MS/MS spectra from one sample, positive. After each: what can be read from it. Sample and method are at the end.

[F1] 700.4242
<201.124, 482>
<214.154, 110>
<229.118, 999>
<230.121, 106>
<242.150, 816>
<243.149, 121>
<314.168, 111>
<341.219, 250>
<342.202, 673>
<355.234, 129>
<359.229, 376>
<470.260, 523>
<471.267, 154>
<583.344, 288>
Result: Ion formula C32H58N7O10+; adduct and structure open. Class: Carboxylic acids and derivatives. Estimated probability 0.97. RT = 268 s.
Fragment ions: 214.154 C10H20N3O2+; 229.118 C10H17N2O4+; 242.150 C11H20N3O3+; 243.149 C15H19N2O+; 470.260 C21H36N5O7+

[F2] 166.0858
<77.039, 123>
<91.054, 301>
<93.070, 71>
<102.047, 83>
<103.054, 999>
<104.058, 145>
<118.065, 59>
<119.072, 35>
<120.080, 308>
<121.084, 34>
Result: C9H11NO2, [M+H]+: Phenylalanine or an isomer (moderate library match). NC(Cc1ccccc1)C(=O)O. (Organic acids and derivatives / Carboxylic acids and derivatives). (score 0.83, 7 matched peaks). RT = 27 s.
Fragment ions: 77.039 C6H5+ (C3H7NO2 lost); 91.054 C7H7+ (C2H5NO2 lost); 93.070 C7H9+ (C2H3NO2 lost); 103.054 C8H7+ (CH5NO2 lost); 118.065 C8H8N+ (CH4O2 lost); 120.080 C8H10N+ (CH2O2 lost)

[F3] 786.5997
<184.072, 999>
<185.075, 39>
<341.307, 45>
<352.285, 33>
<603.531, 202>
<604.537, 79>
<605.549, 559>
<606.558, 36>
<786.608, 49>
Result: Fragments are those of a phosphatidylcholine. Mass fits PC 36:2, C44H84NO8P, as [M+H]+. Sum composition; the individual chains are not resolved. RT = 387 s.
Fragment ions: 603.531 C39H71O4+; 605.549 C39H73O4+

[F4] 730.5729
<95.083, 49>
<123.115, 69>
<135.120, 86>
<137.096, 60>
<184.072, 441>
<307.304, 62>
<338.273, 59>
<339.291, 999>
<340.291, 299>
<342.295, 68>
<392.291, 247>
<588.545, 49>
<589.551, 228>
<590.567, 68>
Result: Ion formula C41H81NO7P+; adduct and structure open. Class: Glycerophospholipids. Estimated probability 1.00. RT = 377 s.
Fragment ions: 137.096 C9H13O+; 339.291 C24H37N+•; 392.291 C20H43NO4P+; 588.545 C35H75NO3P+

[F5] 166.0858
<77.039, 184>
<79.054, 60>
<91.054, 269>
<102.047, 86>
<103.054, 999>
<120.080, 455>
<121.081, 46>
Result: Level 2: Phenylalanine | C9H11NO2 | [M+H]+ | NC(Cc1ccccc1)C(=O)O. (Organic acids and derivatives > Carboxylic acids and derivatives). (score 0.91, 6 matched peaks). RT = 20 s.
Fragment ions: 77.039 C6H5+ phenyl; 79.054 C6H7+ (piece *c1ccccc1); 91.054 C7H7+ benzyl/tropylium; 103.054 C8H7+ (CH5NO2 lost); 120.080 C8H10N+ phenylalanine immonium

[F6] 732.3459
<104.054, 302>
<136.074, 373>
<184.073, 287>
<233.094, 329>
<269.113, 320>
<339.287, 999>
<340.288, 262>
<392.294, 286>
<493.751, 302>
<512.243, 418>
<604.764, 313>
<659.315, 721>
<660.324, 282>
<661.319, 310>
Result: Formula C39H44F3N7O4 ([M+H]+), rings plus double bonds: 20. No structure assigned. RT = 352 s.
Fragment ions: 659.315 C36H41F2N6O4+ (C3H4FN lost); 661.319 C37H42F3N5O3+•

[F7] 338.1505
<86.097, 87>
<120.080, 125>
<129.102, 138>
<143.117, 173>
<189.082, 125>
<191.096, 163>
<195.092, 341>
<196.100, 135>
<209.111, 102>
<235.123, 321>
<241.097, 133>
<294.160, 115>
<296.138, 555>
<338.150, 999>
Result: C16H21FN3O4+; most likely C16H20FN3O4 as [M+H]+. No structure assigned. Class: Oxazinanes. Estimated probability 0.91. RT = 223 s.
Fragment ions: 120.080 C8H10N+; 129.102 C6H13N2O+; 143.117 C7H15N2O+; 189.082 C11H10FN2+; 191.096 C11H12FN2+; 195.092 C10H12FN2O+; 196.100 C10H13FN2O+•; 235.123 C13H16FN2O+; 294.160 C15H21FN3O2+ (CO2 lost); 296.138 C14H19FN3O3+ (C2H2O lost); 338.150 precursor

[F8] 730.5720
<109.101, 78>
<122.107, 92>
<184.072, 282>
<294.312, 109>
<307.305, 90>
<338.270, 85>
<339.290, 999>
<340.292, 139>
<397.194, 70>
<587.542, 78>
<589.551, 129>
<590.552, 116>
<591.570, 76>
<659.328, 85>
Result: Ion formula C41H81NO7P+; adduct and structure open. Class: Glycerophospholipids. Estimated probability 0.97. RT = 357 s.
Fragment ions: 109.101 C8H13+; 339.290 C24H37N+•; 591.570 C39H75O3+

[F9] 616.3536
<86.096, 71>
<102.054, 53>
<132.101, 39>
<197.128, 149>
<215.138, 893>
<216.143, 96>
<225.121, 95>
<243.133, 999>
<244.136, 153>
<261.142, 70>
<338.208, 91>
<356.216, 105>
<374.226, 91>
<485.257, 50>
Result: C28H50N5O10+; most likely C28H49N5O10 as [M+H]+. No structure assigned. Estimated probability 0.98. RT = 245 s.
Fragment ions: 86.096 C5H12N+; 197.128 C10H17N2O2+; 215.138 C10H19N2O3+; 243.133 C11H19N2O4+; 356.216 C17H30N3O5+; 374.226 C17H32N3O6+

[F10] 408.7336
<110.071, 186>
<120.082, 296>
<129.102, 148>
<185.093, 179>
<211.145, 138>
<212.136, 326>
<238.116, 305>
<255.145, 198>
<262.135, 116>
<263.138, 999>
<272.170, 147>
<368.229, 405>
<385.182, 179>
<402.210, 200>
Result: No confident match or formula. RT = 244 s

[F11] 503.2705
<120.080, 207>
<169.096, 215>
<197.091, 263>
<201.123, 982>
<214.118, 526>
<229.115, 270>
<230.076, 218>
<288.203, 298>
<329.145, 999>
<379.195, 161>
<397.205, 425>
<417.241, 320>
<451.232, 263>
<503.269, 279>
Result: Unknown. RT = 239 s

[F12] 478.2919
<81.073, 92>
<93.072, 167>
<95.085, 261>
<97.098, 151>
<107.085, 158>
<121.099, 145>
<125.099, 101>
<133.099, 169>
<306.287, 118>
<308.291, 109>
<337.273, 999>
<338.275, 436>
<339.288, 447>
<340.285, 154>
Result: LPE 18:2, C23H44NO7P, [M+H]+; lysophosphatidylethanolamine by its class-specific fragments. RT = 385 s.
Fragment ions: 95.085 C7H11+; 107.085 C8H11+; 337.273 C21H37O3+; 339.288 C21H39O3+

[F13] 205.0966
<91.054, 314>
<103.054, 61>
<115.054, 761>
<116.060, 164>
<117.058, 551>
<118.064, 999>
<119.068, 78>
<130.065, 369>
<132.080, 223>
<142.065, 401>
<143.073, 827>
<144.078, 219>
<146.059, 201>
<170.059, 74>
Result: Neutral formula C11H12N2O2 ([M+H]+); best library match Tryptophan, SMILES NC(Cc1c[nH]c2ccccc12)C(=O)O. Class: Organoheterocyclic compounds / Indoles and derivatives. RT = 34 s.
Fragment ions: 91.054 C7H7+; 103.054 C8H7+; 115.054 C9H7+ (C2H6N2O2 lost); 117.058 C8H7N+•; 118.064 C8H8N+ (piece *c1c[nH]c2ccccc12); 130.065 C9H8N+ indolylmethyl (quinolinium); 132.080 C9H10N+ (piece *Cc1c[nH]c2ccccc12); 142.065 C10H8N+ (CH5NO2 lost); 143.073 C10H9N+•; 146.059 C9H8NO+ (C2H5NO lost); 170.059 C11H8NO+ (H2O + NH3 lost)

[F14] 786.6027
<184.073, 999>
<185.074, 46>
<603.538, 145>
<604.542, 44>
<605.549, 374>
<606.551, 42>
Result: Ion formula C44H85NO8P+; adduct and structure open. Class: Glycerophospholipids. Estimated probability 0.98. RT = 392 s.
Fragment ions: 605.549 C39H73O4+

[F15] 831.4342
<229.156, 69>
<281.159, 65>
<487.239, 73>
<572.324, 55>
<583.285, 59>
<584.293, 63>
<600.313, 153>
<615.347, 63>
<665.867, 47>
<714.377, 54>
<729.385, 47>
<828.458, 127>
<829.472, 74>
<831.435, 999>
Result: Unassigned. RT = 264 s

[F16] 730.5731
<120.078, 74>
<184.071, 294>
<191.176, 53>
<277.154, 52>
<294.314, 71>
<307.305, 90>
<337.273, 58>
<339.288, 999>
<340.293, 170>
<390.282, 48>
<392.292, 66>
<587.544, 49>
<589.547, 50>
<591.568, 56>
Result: Ion formula C41H81NO7P+; adduct and structure open. Class: Glycerophospholipids. Estimated probability 0.99. RT = 380 s.
Fragment ions: 294.314 C20H40N+; 337.273 C21H37O3+; 339.288 C21H39O3+; 591.568 C39H75O3+

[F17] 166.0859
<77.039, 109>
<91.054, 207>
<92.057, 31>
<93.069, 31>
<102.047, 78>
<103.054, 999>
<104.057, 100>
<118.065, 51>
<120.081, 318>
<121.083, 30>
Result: Level 2: Phenylalanine | C9H11NO2 | [M+H]+ | NC(Cc1ccccc1)C(=O)O. (Organic acids and derivatives > Carboxylic acids and derivatives). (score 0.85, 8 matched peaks). RT = 30 s.
Fragment ions: 77.039 C6H5+ phenyl; 91.054 C7H7+ benzyl/tropylium; 93.069 C7H9+ (piece *Cc1ccccc1); 103.054 C8H7+ (CH5NO2 lost); 118.065 C8H8N+ (CH4O2 lost); 120.081 C8H10N+ phenylalanine immonium

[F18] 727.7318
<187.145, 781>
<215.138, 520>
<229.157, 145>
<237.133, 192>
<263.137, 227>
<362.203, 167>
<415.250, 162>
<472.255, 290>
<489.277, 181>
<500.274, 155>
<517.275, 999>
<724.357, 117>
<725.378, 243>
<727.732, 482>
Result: Unassigned. RT = 250 s

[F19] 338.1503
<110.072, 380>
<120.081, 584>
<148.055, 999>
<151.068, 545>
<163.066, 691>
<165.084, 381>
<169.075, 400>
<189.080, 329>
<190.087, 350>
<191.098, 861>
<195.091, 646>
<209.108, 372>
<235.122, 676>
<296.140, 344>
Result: C16H21FN3O4+; most likely C16H20FN3O4 as [M+H]+. No structure assigned. Class: Oxazinanes. Estimated probability 0.97. RT = 225 s.
Fragment ions: 148.055 C9H7FN+; 163.066 C9H8FN2+; 169.075 C11H9N2+; 190.087 C8H13FNO3+; 191.098 C11H12FN2+; 195.091 C13H11N2+; 209.108 C11H14FN2O+; 296.140 C14H19FN3O3+ (C2H2O lost)

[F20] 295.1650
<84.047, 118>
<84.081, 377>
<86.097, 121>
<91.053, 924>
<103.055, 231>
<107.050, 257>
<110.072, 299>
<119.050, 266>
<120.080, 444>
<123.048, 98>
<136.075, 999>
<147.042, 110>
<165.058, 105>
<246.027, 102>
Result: C15H23N2O4+; most likely C15H22N2O4 as [M+H]+. No structure assigned. Class: Carboxylic acids and derivatives. Estimated probability 0.91. RT = 167 s.
Fragment ions: 84.081 C5H10N+; 86.097 C5H12N+; 91.053 C7H7+; 103.055 C8H7+; 107.050 C7H7O+; 119.050 C8H7O+; 120.080 C8H10N+; 136.075 C8H10NO+

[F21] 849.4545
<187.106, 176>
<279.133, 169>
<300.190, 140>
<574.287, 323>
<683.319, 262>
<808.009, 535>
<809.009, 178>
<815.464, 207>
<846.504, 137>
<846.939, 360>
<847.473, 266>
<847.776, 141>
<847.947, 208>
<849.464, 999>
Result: Unassigned. RT = 272 s

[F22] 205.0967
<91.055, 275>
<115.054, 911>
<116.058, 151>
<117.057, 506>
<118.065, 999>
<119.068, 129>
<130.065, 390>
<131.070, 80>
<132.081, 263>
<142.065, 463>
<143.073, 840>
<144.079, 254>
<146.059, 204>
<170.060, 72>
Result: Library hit: Tryptophan; C11H12N2O2; [M+H]+; NC(Cc1c[nH]c2ccccc12)C(=O)O. Belongs to Indoles and derivatives. RT = 36 s.
Fragment ions: 91.055 C7H7+; 115.054 C9H7+ (C2H6N2O2 lost); 117.057 C8H7N+•; 118.065 C8H8N+ (piece *c1c[nH]c2ccccc12); 130.065 C9H8N+ indolylmethyl (quinolinium); 132.081 C9H10N+ (piece *Cc1c[nH]c2ccccc12); 142.065 C10H8N+ (CH5NO2 lost); 143.073 C10H9N+•; 146.059 C9H8NO+ (C2H5NO lost); 170.060 C11H8NO+ (H2O + NH3 lost)

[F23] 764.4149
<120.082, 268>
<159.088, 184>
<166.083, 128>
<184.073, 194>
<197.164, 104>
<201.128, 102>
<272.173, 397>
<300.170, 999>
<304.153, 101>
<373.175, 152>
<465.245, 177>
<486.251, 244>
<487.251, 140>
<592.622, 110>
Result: Not annotated. RT = 323 s

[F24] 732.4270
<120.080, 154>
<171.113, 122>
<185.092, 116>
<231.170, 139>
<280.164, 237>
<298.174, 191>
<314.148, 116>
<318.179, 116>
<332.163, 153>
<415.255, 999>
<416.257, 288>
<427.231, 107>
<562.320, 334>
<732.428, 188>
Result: C36H58N7O9+; most likely C36H57N7O9 as [M+H]+. No structure assigned. Estimated probability 0.90. RT = 253 s.
Fragment ions: 120.080 C8H10N+; 171.113 C8H15N2O2+; 185.092 C8H13N2O3+; 231.170 C11H23N2O3+; 280.164 C14H22N3O3+; 298.174 C12H22N6O3+•; 314.148 C17H20N3O3+; 318.179 C15H22N6O2+•; 332.163 C22H22NO2+; 427.231 C22H35O8+; 562.320 C28H44N5O7+; 732.428 precursor

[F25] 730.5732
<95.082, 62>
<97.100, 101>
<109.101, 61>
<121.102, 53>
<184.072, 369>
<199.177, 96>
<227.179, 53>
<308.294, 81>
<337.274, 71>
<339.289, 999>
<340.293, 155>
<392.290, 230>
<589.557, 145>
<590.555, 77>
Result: Ion formula C41H81NO7P+; adduct and structure open. Class: Glycerophospholipids. Estimated probability 0.99. RT = 386 s.
Fragment ions: 109.101 C8H13+; 227.179 C17H23+; 308.294 C20H38NO+; 339.289 C21H39O3+; 392.290 C20H43NO4P+

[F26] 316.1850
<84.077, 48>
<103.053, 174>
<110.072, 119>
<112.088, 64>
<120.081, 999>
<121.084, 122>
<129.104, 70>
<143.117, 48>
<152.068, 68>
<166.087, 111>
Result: Not annotated. RT = 31 s

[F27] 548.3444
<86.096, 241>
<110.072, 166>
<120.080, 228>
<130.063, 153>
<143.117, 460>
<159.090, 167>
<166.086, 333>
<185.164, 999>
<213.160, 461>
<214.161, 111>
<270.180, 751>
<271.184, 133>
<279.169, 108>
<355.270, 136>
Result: C28H46N5O6+; most likely C28H45N5O6 as [M+H]+. No structure assigned. Class: Polypeptides. Estimated probability 0.96. RT = 259 s.
Fragment ions: 86.096 C5H12N+; 120.080 C8H10N+; 143.117 C7H15N2O+; 159.090 C10H11N2+; 166.086 C9H12NO2+; 185.164 C10H21N2O+; 213.160 C11H21N2O2+; 270.180 C13H24N3O3+; 279.169 C15H23N2O3+

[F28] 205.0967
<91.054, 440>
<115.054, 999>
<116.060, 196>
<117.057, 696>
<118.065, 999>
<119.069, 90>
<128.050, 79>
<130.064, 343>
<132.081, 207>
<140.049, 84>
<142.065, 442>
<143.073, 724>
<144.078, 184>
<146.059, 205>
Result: Tryptophan, C11H12N2O2, [M+H]+, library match (level 2). SMILES c1(CC(N)C(=O)O)c[nH]c2ccccc12. Compound class: Indoles and derivatives. RT = 37 s.
Fragment ions: 91.054 C7H7+; 115.054 C9H7+ (C2H6N2O2 lost); 117.057 C8H7N+•; 118.065 C8H8N+ (piece *c1c[nH]c2ccccc12); 128.050 C9H6N+ (C2H7NO2 lost); 130.064 C9H8N+ indolylmethyl (quinolinium); 132.081 C9H10N+ (piece *Cc1c[nH]c2ccccc12); 140.049 C10H6N+ (CH7NO2 lost); 142.065 C10H8N+ (CH5NO2 lost); 143.073 C10H9N+•; 146.059 C9H8NO+ (C2H5NO lost)

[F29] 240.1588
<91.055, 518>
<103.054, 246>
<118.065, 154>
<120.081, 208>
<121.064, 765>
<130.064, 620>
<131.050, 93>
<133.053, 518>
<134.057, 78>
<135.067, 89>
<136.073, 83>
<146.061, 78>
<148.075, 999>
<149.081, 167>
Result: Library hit: Salbutamol; C13H21NO3; [M+H]+; CC(C)(C)NCC(O)c1ccc(O)c(CO)c1. Class: Benzene and substituted derivatives. RT = 32 s.
Fragment ions: 91.055 C7H7+ benzyl/tropylium; 103.054 C8H7+; 118.065 C8H8N+; 120.081 C8H10N+; 121.064 C8H9O+; 130.064 C9H8N+; 131.050 C9H7O+

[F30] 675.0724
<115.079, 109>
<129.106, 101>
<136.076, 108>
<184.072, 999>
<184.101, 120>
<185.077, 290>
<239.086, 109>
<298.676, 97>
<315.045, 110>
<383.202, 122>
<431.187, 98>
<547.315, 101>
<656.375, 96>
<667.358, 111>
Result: No confident match or formula. RT = 349 s

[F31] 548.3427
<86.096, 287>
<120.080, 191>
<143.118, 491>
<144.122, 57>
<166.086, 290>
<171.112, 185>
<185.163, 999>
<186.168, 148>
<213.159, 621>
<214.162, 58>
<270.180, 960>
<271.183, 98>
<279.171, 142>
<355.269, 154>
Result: C28H46N5O6+; most likely C28H45N5O6 as [M+H]+. No structure assigned. Class: Polypeptides. Estimated probability 0.99. RT = 261 s.
Fragment ions: 86.096 C5H12N+; 120.080 C8H10N+; 143.118 C7H15N2O+; 166.086 C9H12NO2+; 171.112 C8H15N2O2+; 185.163 C10H21N2O+; 213.159 C11H21N2O2+; 270.180 C13H24N3O3+; 279.171 C18H21N3+•; 355.269 C18H35N4O3+

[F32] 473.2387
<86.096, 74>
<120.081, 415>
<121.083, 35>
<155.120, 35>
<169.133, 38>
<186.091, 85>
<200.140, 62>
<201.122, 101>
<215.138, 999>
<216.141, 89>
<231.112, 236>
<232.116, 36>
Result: Ion formula C24H33N4O6+; adduct and structure open. Estimated probability 0.93. RT = 242 s.
Fragment ions: 86.096 C5H12N+; 120.081 C8H10N+; 186.091 C12H12NO+; 201.122 C9H17N2O3+; 215.138 C10H19N2O3+; 231.112 C13H15N2O2+

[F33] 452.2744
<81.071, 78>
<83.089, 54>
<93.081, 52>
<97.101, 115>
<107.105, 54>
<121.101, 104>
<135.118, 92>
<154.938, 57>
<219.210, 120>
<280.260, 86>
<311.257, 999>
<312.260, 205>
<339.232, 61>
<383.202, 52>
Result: Lipid: LPE 16:1 (C21H42NO7P, [M+H]+). RT = 374 s.
Fragment ions: 97.101 C7H13+; 121.101 C9H13+; 219.210 C16H27+; 311.257 C19H35O3+

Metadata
Sample origin: Homo sapiens
MS platform: maXis
Preparation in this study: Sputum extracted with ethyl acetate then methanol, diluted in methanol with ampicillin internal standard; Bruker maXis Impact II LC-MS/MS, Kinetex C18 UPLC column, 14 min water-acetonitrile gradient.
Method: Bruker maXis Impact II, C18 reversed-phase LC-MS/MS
Material: sputum
Extract: ethyl acetate and methanol
Clinical group: cystic fibrosis
Title: Longitudinal CF Sputum Samples
